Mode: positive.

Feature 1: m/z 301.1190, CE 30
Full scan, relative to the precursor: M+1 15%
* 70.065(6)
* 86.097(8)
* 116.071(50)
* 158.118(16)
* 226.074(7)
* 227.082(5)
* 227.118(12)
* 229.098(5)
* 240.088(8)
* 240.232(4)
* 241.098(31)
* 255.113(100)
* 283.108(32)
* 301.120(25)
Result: Ion formula C16H17N2O4+; adduct and structure open. (p = 1.00). RT 210 s.
Peak assignments: 301.120: precursor | 283.108: C16H15N2O3+ (loss of H2O) | 255.113: C15H15N2O2+ (loss of CH2O2) | 241.098: C14H13N2O2+ (loss of C2H4O2) | 229.098: C13H13N2O2+ (loss of C3H4O2) | 227.118: C14H15N2O+ (loss of C2H2O3) | 227.082: C13H11N2O2+ (loss of C3H6O2) | 116.071: C5H10NO2+ | 70.065: C4H8N+

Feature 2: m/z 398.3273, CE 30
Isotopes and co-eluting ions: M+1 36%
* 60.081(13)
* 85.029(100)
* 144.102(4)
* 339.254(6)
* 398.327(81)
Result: CAR 16:1, C23H43NO4, [M+H]+; acylcarnitine by its class-specific fragments. RT 210 s.
Peak assignments: 398.327: precursor | 339.254: C20H35O4+ (loss of C3H9N) | 144.102: C7H14NO2+ | 85.029: C4H5O2+ | 60.081: C3H10N+

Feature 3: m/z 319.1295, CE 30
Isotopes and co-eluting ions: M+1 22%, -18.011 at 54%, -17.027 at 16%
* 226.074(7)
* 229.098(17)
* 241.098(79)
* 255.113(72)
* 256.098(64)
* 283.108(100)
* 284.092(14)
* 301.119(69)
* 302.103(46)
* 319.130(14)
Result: Likely formula C16H18N2O5 ([M+H]+, ion C16H19N2O5+). (p = 0.71). RT 211 s.
Candidates for C16H18N2O5 [M+H]+, with the chance of each: C=CC1=C(C)C(=O)NC1(O)C=C1NC(=O)C(CCC(=O)O)=C1C (8%) | C=CC1=C(C)C(O)(C=C2NC(=O)C(CCC(=O)O)=C2C)NC1=O (6%) | something else (86%)
Peak assignments: 319.130: precursor | 302.103: C16H16NO5+ (loss of NH3) | 301.119: C16H17N2O4+ (loss of H2O) | 284.092: C16H14NO4+ (loss of H2O + NH3) | 283.108: C16H15N2O3+ (loss of 2 H2O) | 256.098: C15H14NO3+ (loss of CH5NO2) | 255.113: C15H15N2O2+ (loss of CH2O2 + H2O) | 241.098: C14H13N2O2+ (loss of C2H6O3) | 229.098: C13H13N2O2+ (loss of C3H6O3)

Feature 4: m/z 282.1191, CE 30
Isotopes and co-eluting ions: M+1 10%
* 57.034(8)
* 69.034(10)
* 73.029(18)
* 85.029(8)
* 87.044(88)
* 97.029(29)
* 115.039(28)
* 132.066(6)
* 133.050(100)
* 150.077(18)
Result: Ion formula C10H20NO8+; adduct and structure open. (p = 1.00). RT 213 s.
Peak assignments: 150.077: C5H12NO4+ | 133.050: C5H9O4+ | 115.039: C5H7O3+ | 97.029: C5H5O2+ | 87.044: C4H7O2+ | 85.029: C4H5O2+ | 73.029: C3H5O2+ | 69.034: C4H5O+ | 57.034: C3H5O+

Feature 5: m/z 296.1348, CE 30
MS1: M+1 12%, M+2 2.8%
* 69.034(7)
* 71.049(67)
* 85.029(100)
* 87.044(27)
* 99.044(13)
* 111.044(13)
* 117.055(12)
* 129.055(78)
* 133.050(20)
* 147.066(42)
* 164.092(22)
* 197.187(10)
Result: Ion formula C11H22NO8+; adduct and structure open. (p = 1.00). RT 213 s.
Peak assignments: 164.092: C6H14NO4+ | 147.066: C6H11O4+ | 133.050: C5H9O4+ | 129.055: C6H9O3+ | 117.055: C5H9O3+ | 111.044: C6H7O2+ | 99.044: C5H7O2+ | 87.044: C4H7O2+ | 85.029: C4H5O2+ | 71.049: C4H7O+ | 69.034: C4H5O+

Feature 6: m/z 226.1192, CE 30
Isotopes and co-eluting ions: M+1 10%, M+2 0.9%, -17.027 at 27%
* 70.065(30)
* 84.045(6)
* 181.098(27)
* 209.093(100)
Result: Ion formula C10H16N3O3+; adduct and structure open. (p = 1.00). RT 215 s.
Peak assignments: 209.093: C10H13N2O3+ (loss of NH3) | 181.098: C9H13N2O2+ (loss of CH3NO) | 84.045: C4H6NO+ | 70.065: C4H8N+

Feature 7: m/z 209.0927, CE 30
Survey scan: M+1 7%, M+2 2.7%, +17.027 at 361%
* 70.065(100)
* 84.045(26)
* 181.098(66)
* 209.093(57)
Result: Ion formula C10H13N2O3+; adduct and structure open. Class: Carboxylic acids and derivatives. (p = 1.00). RT 216 s.
Peak assignments: 209.093: precursor | 181.098: C9H13N2O2+ (loss of CO) | 84.045: C4H6NO+ | 70.065: C4H8N+

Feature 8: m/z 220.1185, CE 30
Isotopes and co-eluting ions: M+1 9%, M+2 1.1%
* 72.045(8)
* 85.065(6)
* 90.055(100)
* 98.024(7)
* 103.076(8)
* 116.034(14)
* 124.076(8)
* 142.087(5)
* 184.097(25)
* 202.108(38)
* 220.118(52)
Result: C9H17NO5, seen as [M+H]+. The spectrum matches pantothenic acid, CC(C)(CO)C(O)C(=O)NCCC(=O)O (MSI level 2). RT 218 s.
Peak assignments: 220.118: precursor | 202.108: C9H16NO4+ (loss of H2O) | 184.097: C9H14NO3+ (loss of 2 H2O) | 142.087: C7H12NO2+ (loss of C2H6O3) | 124.076: C7H10NO+ (loss of C2H8O4) | 116.034: C4H6NO3+ from *C(=O)NCCC(=O)O | 103.076: C5H11O2+ from *C(O)C(C)(C)CO | 98.024: C4H4NO2+ | 90.055: C3H8NO2+ | 85.065: C5H9O+ | 72.045: C3H6NO+

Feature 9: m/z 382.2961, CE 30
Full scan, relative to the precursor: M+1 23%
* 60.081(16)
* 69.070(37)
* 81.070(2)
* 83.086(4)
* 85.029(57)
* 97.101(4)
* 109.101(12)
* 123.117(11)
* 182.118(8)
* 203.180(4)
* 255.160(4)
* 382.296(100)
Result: Ion formula C22H40NO4+; adduct and structure open. (p = 1.00). RT 220 s.
Peak assignments: 382.296: precursor | 255.160: C14H23O4+ | 203.180: C15H23+ | 182.118: C10H16NO2+ | 123.117: C9H15+ | 109.101: C8H13+ | 97.101: C7H13+ | 85.029: C4H5O2+ | 83.086: C6H11+ | 81.070: C6H9+ | 69.070: C5H9+ | 60.081: C3H10N+

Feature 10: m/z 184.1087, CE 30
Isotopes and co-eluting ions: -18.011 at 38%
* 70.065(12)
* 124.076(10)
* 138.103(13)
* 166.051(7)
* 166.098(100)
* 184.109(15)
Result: Ion formula C8H14N3O2+; adduct and structure open. (p = 1.00). RT 221 s.
Peak assignments: 184.109: precursor | 166.098: C8H12N3O+ (loss of H2O) | 138.103: C7H12N3+ (loss of CH2O2) | 124.076: C7H10NO+ (loss of CH4N2O) | 70.065: C4H8N+

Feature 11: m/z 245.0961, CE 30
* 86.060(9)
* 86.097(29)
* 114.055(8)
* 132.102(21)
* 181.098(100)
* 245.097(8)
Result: Likely formula C10H16N2O3S ([M+H]+, ion C10H17N2O3S+). (p = 0.95). RT 221 s.
Candidates for C10H16N2O3S [M+H]+, with the chance of each: Cyclo(L-Pro-OMet), C[S+]([O-])CCC1NC(=O)C2CCCN2C1=O (50%) | something else (50%)
Peak assignments: 245.097: precursor | 181.098: C9H13N2O2+ (loss of CH4OS) | 132.102: C6H14NO2+ | 114.055: C5H8NO2+ | 86.097: C5H12N+ | 86.060: C4H8NO+

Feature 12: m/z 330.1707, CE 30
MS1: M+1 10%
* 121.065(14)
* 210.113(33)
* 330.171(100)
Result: Ion formula C19H24NO4+; adduct and structure open. (p = 0.99). RT 223 s.
Peak assignments: 330.171: precursor | 210.113: C11H16NO3+ | 121.065: C8H9O+

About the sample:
Species: Homo sapiens
Instrument: Thermo Q Exactive Plus Orbitrap
Study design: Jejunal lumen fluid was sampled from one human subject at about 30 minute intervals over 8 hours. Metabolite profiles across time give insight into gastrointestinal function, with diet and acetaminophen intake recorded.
This injection: material: jejunum lumen supernatant; time: time point 11; method: HILIC, positive mode; factor: Time point 11
Data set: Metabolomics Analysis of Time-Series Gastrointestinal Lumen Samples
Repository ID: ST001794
